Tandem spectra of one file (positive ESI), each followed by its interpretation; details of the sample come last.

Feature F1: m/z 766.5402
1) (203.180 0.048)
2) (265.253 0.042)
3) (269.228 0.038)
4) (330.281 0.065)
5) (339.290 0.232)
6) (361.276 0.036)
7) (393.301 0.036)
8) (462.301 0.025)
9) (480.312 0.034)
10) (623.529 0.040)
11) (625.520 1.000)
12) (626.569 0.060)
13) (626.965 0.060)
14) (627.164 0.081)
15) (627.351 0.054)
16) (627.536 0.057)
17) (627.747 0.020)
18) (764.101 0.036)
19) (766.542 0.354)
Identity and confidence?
PE 38:5, C43H76NO8P, [M+H]+; phosphatidylethanolamine by its class-specific fragments. Only the total of carbons and double bonds is known. Observed at 387 s.
Annotated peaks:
  203.180 C15H23+
  265.253 C18H33O+
  330.281 C22H36NO+
  339.290 C21H39O3+
  625.520 C41H69O4+
  627.536 C41H71O4+
  766.542 precursor

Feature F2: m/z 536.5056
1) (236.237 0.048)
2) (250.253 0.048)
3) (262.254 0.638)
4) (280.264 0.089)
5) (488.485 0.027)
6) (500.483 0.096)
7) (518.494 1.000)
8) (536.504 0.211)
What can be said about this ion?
Ion C34H66NO3+, likely [M+H]+ of C34H65NO3; structure open. Likely class: Sphingolipids. Observed at 381 s.
Annotated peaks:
  236.237 C16H30N+
  250.253 C17H32N+
  262.254 C18H32N+
  280.264 C18H34NO+
  500.483 C34H62NO+ (2 H2O lost)
  518.494 C34H64NO2+ (H2O lost)
  536.504 precursor

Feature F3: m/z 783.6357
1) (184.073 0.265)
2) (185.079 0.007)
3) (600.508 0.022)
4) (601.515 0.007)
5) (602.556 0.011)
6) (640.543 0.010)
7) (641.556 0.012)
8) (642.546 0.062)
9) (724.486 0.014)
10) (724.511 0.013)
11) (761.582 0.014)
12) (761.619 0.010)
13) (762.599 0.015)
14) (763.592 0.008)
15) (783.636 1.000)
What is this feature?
SM 40:3;O2, C45H87N2O6P, [M+H]+; sphingomyelin by its class-specific fragments. Sum composition; the individual chains are not resolved. Observed at 405 s.
Annotated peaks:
  184.073 C5H15NO4P+
  783.636 precursor

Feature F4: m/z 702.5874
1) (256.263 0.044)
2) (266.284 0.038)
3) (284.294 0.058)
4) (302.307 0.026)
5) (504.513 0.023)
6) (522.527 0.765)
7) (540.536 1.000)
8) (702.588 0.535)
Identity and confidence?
Level 3: C40H79NO8 | [M+H]+ | HexCer 34:0;O2 or isomer. (hexosylceramide). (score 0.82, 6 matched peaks). Observed at 386 s.
Annotated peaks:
  256.263 C16H34NO+
  266.284 C18H36N+
  284.294 C18H38NO+
  504.513 C34H66NO+
  522.527 C34H68NO2+
  540.536 C34H70NO3+
  702.588 precursor

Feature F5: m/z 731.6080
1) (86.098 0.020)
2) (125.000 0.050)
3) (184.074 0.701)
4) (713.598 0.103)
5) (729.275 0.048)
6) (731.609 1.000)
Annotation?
Lipid: SM 36:1;O2 (C41H83N2O6P, [M+H]+). Observed at 386 s.
Annotated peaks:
  125.000 C2H6O4P+
  184.074 C5H15NO4P+
  713.598 C41H82N2O5P+ (H2O lost)
  731.609 precursor

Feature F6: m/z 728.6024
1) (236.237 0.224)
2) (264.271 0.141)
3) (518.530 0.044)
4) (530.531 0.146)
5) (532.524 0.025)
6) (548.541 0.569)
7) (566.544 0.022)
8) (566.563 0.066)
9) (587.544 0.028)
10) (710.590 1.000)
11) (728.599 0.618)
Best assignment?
Ion C42H82NO8+, likely [M+H]+ of C42H81NO8; structure open. Likely class: Sphingolipids. Observed at 412 s.
Annotated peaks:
  236.237 C16H30N+
  518.530 C35H68NO+
  530.531 C36H68NO+
  548.541 C36H70NO2+
  710.590 C42H80NO7+ (H2O lost)
  728.599 precursor

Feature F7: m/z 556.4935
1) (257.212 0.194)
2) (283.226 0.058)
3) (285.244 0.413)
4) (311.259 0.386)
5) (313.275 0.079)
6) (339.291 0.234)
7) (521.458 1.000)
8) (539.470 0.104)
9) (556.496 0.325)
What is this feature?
Level 3: DG 30:1 | C33H62O5 | [M+NH4]+. Only the total of carbons and double bonds is known. Observed at 412 s.
Annotated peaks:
  257.212 C15H29O3+
  283.226 C17H31O3+
  285.244 C17H33O3+
  311.259 C19H35O3+
  313.275 C19H37O3+
  339.291 C21H39O3+
  521.458 C33H61O4+ (H2O + NH3 lost)
  539.470 C33H63O5+ (NH3 lost)
  556.496 precursor

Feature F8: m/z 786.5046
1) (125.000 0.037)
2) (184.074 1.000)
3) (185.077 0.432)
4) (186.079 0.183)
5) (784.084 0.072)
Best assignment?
The ion is best explained as C45H73NO8P+. Observed at 377 s.
Annotated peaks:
  184.074 C5H15NO4P+

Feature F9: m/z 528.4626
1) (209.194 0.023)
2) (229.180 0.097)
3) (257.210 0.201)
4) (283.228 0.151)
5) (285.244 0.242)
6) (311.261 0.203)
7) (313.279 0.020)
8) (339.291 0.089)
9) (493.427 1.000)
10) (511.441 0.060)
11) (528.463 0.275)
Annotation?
Ion formula C31H62NO5+; adduct and structure open. Observed at 376 s.
Annotated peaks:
  229.180 C13H25O3+
  257.210 C15H29O3+
  283.228 C17H31O3+
  285.244 C20H31N+•
  339.291 C21H39O3+
  493.427 C31H57O4+ (H2O + NH3 lost)
  528.463 precursor

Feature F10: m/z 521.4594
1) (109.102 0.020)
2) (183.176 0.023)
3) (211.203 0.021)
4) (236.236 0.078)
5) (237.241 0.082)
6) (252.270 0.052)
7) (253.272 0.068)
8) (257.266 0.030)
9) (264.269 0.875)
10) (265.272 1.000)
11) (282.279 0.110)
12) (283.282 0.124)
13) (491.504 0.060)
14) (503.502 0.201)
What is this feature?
No annotation. Observed at 412 s.

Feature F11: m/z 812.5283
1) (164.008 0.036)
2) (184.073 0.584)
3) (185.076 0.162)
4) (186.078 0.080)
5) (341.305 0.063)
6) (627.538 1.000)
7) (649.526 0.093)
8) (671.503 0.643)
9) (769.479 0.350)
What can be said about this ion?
Level 4: C47H75NO8P+. Observed at 383 s.
Annotated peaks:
  184.073 C5H15NO4P+
  341.305 C21H41O3+
  671.503 C45H67O4+
  769.479 C45H70O8P+ (C2H5N lost)

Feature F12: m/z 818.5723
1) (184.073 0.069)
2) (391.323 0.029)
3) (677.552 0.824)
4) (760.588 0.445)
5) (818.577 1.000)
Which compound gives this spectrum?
Formula only (level 4): ion C47H81NO8P+; adduct uncertain. Observed at 408 s.
Annotated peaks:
  184.073 C5H15NO4P+
  677.552 C45H73O4+
  818.577 precursor

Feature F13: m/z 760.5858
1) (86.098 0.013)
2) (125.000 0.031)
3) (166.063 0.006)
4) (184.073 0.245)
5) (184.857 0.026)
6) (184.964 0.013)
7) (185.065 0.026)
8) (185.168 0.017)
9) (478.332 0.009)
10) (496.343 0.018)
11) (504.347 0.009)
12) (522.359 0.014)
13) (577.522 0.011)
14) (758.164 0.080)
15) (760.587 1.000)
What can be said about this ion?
PC 34:1, C42H82NO8P, [M+H]+; phosphatidylcholine by its class-specific fragments. Observed at 396 s.
Annotated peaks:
  125.000 C2H6O4P+
  184.073 C5H15NO4P+
  496.343 C24H51NO7P+
  760.587 precursor

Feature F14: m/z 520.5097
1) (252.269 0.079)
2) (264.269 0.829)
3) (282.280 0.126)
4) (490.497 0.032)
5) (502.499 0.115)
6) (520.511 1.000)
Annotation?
Ion formula C34H66NO2+; adduct and structure open. Observed at 409 s.
Annotated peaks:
  252.269 C17H34N+
  264.269 C18H34N+
  282.280 C18H36NO+
  502.499 C34H64NO+ (H2O lost)
  520.511 precursor

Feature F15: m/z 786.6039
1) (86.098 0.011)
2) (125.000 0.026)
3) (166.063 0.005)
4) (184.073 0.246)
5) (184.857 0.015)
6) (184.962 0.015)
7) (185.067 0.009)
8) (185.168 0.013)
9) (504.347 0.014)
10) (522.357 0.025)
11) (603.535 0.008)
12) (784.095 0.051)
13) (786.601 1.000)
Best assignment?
Lipid: PC 36:2 (C44H84NO8P, [M+H]+). Only the total of carbons and double bonds is known. Observed at 400 s.
Annotated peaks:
  125.000 C2H6O4P+
  184.073 C5H15NO4P+
  504.347 C26H51NO6P+
  522.357 C26H53NO7P+
  786.601 precursor

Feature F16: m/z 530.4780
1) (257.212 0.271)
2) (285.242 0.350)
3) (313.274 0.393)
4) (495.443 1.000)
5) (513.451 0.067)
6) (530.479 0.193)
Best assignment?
diacylglycerol; DG 28:0; C31H60O5; [M+NH4]+. Observed at 406 s.
Annotated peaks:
  257.212 C15H29O3+
  285.242 C17H33O3+
  313.274 C19H37O3+
  495.443 C31H59O4+ (H2O + NH3 lost)
  513.451 C31H61O5+ (NH3 lost)
  530.479 precursor

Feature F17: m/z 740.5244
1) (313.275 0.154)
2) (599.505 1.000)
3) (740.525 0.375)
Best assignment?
phosphatidylethanolamine; PE 36:4; C41H74NO8P; [M+H]+. Sum composition; the individual chains are not resolved. Observed at 384 s.
Annotated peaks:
  313.275 C19H37O3+
  599.505 C39H67O4+
  740.525 precursor

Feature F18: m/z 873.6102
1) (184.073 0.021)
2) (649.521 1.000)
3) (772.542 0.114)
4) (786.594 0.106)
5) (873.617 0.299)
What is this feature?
No confident match or formula. Observed at 383 s.

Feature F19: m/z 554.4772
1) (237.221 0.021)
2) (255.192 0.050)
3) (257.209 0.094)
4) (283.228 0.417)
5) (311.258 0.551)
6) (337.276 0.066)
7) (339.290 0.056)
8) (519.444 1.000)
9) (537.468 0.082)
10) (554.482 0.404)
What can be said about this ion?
DG 14:1_16:1, C33H60O5, [M+NH4]+; diacylglycerol by its class-specific fragments. Chain lengths come from the fragments; sn-positions and double-bond positions are open. Observed at 383 s.
Annotated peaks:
  283.228 C17H31O3+
  311.258 C19H35O3+
  339.290 C21H39O3+
  554.482 precursor

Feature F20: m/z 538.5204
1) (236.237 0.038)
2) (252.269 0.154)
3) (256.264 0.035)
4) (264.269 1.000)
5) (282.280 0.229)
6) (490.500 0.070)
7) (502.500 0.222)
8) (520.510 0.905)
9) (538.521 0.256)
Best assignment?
Level 3: Cer 18:1;O2/16:0 | C34H67NO3 | [M+H]+. Observed at 409 s.
Annotated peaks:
  252.269 C17H34N+
  264.269 C18H34N+
  282.280 C18H36NO+
  490.500 C33H64NO+ (CH4O2 lost)
  502.500 C34H64NO+ (2 H2O lost)
  520.510 C34H66NO2+ (H2O lost)
  538.521 precursor

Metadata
Sample origin: Homo sapiens
Genotype: PNPLA3 wild type overexpression
Material: HuH-7_Lok liver cell line cells
Medium: delipidated serum DMEM
Dose: 200 µM oleate for 24 h
Strain: HuH-7_Lok
Treatment: BSA-oleate
Project: Metabolomics Workbench ST000679 - GNPS - Functional genomics study on Non Alcoholic fatty liver disease (NAFLD) - part II
Keywords: Metabolomics Workbench, ST000679, MS analysis
MassIVE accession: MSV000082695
